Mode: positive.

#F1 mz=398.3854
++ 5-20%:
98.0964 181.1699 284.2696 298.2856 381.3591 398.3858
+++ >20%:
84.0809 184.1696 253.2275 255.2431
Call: Ion C22H48N5O+, likely [M+H]+ of C22H47N5O; structure open. Confidence 0.91. Retention time: 2.6 min.
Peaks:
  398.3858 = precursor
  381.3591 = C22H45N4O+ loss of NH3
  298.2856 = C17H36N3O+
  284.2696 = C16H34N3O+
  255.2431 = C15H31N2O+
  253.2275 = C15H29N2O+
  184.1696 = C11H22NO+
  181.1699 = C11H21N2+
  98.0964 = C6H12N+
  84.0809 = C5H10N+

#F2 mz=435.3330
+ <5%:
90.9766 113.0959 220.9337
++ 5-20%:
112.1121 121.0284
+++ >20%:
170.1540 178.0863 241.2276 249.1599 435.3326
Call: Ion C24H43N4O3+, likely [M+H]+ of C24H42N4O3; structure open. Confidence 0.99. Retention time: 2.6 min.
Peaks:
  435.3326 = precursor
  249.1599 = C14H21N2O2+
  241.2276 = C14H29N2O+
  178.0863 = C10H12NO2+
  170.1540 = C10H20NO+
  121.0284 = C7H5O2+
  112.1121 = C7H14N+
Candidates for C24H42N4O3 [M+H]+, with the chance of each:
  CCCCCCC(=O)NCCCNCCCCNCCCNC(=O)c1ccc(O)cc1 (in silico) 21%
  something else 79%

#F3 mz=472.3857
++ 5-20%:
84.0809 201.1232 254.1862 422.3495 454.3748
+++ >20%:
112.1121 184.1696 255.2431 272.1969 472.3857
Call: Ion C24H50N5O4+, likely [M+H]+ of C24H49N5O4; structure open. Confidence 0.96. Retention time: 2.7 min.
Peaks:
  472.3857 = precursor
  454.3748 = C24H48N5O3+ loss of H2O
  422.3495 = C23H44N5O2+ loss of CH6O2
  272.1969 = C13H26N3O3+
  255.2431 = C15H31N2O+
  254.1862 = C13H24N3O2+
  201.1232 = C9H17N2O3+
  184.1696 = C11H22NO+
  112.1121 = C7H14N+
  84.0809 = C5H10N+

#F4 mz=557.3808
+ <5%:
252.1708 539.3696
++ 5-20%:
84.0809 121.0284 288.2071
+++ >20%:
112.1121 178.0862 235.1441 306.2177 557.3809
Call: Ion C30H49N6O4+, likely [M+H]+ of C30H48N6O4; structure open. Confidence 0.99. Retention time: 2.7 min.
Peaks:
  557.3809 = precursor
  539.3696 = C30H47N6O3+ loss of H2O
  306.2177 = C17H28N3O2+
  288.2071 = C17H26N3O+
  252.1708 = C13H22N3O2+
  235.1441 = C13H19N2O2+
  178.0862 = C10H12NO2+
  121.0284 = C7H5O2+
  112.1121 = C7H14N+
  84.0809 = C5H10N+
Candidates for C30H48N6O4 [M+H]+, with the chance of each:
  O=C(NCCCNCCCNCCCCNCCCNCCCNC(=O)c1ccccc1O)c1ccccc1O (in silico) 15%
  O=C(NCCCNCCCNCCCCNCCCNCCCNC(=O)c1ccc(O)cc1)c1ccc(O)cc1 (in silico) 5%
  something else 80%

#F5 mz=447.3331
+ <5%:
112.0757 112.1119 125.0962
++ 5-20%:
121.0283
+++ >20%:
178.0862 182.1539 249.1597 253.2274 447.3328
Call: Ion C25H43N4O3+, likely [M+H]+ of C25H42N4O3; structure open. Likely class: Benzene and substituted derivatives. Confidence 0.98. Retention time: 2.7 min.
Peaks:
  447.3328 = precursor
  253.2274 = C15H29N2O+
  249.1597 = C14H21N2O2+
  182.1539 = C11H20NO+
  178.0862 = C10H12NO2+
  121.0283 = C7H5O2+
  112.1119 = C7H14N+
  112.0757 = C6H10NO+
Candidates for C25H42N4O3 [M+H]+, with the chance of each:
  CCC=CCCCC(=O)NCCCNCCCCNCCCNC(=O)c1ccc(O)cc1 (in silico) 12%
  something else 88%

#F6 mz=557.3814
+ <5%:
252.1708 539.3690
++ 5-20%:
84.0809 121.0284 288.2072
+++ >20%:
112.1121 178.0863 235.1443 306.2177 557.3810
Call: Ion C30H49N6O4+, likely [M+H]+ of C30H48N6O4; structure open. Confidence 0.99. Retention time: 2.8 min.
Peaks:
  557.3810 = precursor
  539.3690 = C30H47N6O3+ loss of H2O
  306.2177 = C17H28N3O2+
  288.2072 = C17H26N3O+
  252.1708 = C13H22N3O2+
  235.1443 = C13H19N2O2+
  178.0863 = C10H12NO2+
  121.0284 = C7H5O2+
  112.1121 = C7H14N+
  84.0809 = C5H10N+
Candidates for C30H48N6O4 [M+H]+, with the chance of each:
  O=C(NCCCNCCCNCCCCNCCCNCCCNC(=O)c1ccccc1O)c1ccccc1O (in silico) 15%
  O=C(NCCCNCCCNCCCCNCCCNCCCNC(=O)c1ccc(O)cc1)c1ccc(O)cc1 (in silico) 5%
  something else 80%

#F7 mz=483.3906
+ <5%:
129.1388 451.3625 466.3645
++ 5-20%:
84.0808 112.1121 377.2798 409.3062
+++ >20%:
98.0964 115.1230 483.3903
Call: Ion C26H51N4O4+, likely [M+H]+ of C26H50N4O4; structure open. Confidence 0.85. Retention time: 2.9 min.
Peaks:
  483.3903 = precursor
  466.3645 = C26H48N3O4+ loss of NH3
  451.3625 = C25H47N4O3+ loss of CH4O
  409.3062 = C23H41N2O4+ loss of C3H10N2
  129.1388 = C7H17N2+
  115.1230 = C6H15N2+
  112.1121 = C7H14N+
  98.0964 = C6H12N+
  84.0808 = C5H10N+

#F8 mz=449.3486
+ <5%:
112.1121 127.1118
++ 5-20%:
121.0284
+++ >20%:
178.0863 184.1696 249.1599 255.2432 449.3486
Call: Ion C25H45N4O3+, likely [M+H]+ of C25H44N4O3; structure open. Confidence 0.99. Retention time: 2.9 min.
Peaks:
  449.3486 = precursor
  255.2432 = C15H31N2O+
  249.1599 = C14H21N2O2+
  184.1696 = C11H22NO+
  178.0863 = C10H12NO2+
  127.1118 = C8H15O+
  121.0284 = C7H5O2+
  112.1121 = C7H14N+
Candidates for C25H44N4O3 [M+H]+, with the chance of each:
  CCCCCCCC(=O)NCCCNCCCCNCCCNC(=O)c1ccc(O)cc1 (in silico) 23%
  something else 77%

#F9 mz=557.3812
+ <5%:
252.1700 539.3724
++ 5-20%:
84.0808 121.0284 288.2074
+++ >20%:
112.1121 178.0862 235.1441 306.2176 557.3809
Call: Ion C30H49N6O4+, likely [M+H]+ of C30H48N6O4; structure open. Likely class: Benzene and substituted derivatives. Confidence 0.99. Retention time: 3.0 min.
Peaks:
  557.3809 = precursor
  306.2176 = C17H28N3O2+
  288.2074 = C17H26N3O+
  235.1441 = C13H19N2O2+
  178.0862 = C10H12NO2+
  121.0284 = C7H5O2+
  112.1121 = C7H14N+
  84.0808 = C5H10N+
Candidates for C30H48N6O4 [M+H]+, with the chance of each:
  O=C(NCCCNCCCNCCCCNCCCNCCCNC(=O)c1ccccc1O)c1ccccc1O (in silico) 15%
  O=C(NCCCNCCCNCCCCNCCCNCCCNC(=O)c1ccc(O)cc1)c1ccc(O)cc1 (in silico) 5%
  something else 80%

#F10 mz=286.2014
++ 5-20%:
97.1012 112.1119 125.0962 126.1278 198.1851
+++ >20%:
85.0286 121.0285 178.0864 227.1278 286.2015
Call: Composition C15H28NO4+; not identified further. Confidence 0.99. Retention time: 3.0 min.
Peaks:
  286.2015 = precursor
  227.1278 = C12H19O4+ loss of C3H9N
  198.1851 = C12H24NO+ loss of C3H4O3
  126.1278 = C8H16N+
  125.0962 = C8H13O+
  121.0285 = C7H5O2+
  112.1119 = C7H14N+
  97.1012 = C7H13+
  85.0286 = C4H5O2+

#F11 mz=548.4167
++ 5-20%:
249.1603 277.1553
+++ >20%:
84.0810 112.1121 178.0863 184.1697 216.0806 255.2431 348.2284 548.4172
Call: Ion C30H54N5O4+, likely [M+H]+ of C30H53N5O4; structure open. Confidence 0.96. Retention time: 3.0 min.
Peaks:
  548.4172 = precursor
  348.2284 = C19H30N3O3+
  277.1553 = C15H21N2O3+
  255.2431 = C15H31N2O+
  249.1603 = C14H21N2O2+
  216.0806 = C16H10N+
  184.1697 = C11H22NO+
  178.0863 = C10H12NO2+
  112.1121 = C7H14N+
  84.0810 = C5H10N+

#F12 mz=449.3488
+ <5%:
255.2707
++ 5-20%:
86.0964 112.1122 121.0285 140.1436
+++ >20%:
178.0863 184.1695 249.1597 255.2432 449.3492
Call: Ion C25H45N4O3+, likely [M+H]+ of C25H44N4O3; structure open. Confidence 0.98. Retention time: 3.0 min.
Peaks:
  449.3492 = precursor
  255.2432 = C15H31N2O+
  249.1597 = C14H21N2O2+
  184.1695 = C11H22NO+
  178.0863 = C10H12NO2+
  140.1436 = C9H18N+
  121.0285 = C7H5O2+
  112.1122 = C7H14N+
  86.0964 = C5H12N+
Candidates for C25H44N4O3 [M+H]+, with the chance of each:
  CCCCCCCC(=O)NCCCNCCCCNCCCNC(=O)c1ccc(O)cc1 (in silico) 23%
  something else 77%

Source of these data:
Species: Tunicata
Acquired on: 6545 Q-TOF LC/MS
Study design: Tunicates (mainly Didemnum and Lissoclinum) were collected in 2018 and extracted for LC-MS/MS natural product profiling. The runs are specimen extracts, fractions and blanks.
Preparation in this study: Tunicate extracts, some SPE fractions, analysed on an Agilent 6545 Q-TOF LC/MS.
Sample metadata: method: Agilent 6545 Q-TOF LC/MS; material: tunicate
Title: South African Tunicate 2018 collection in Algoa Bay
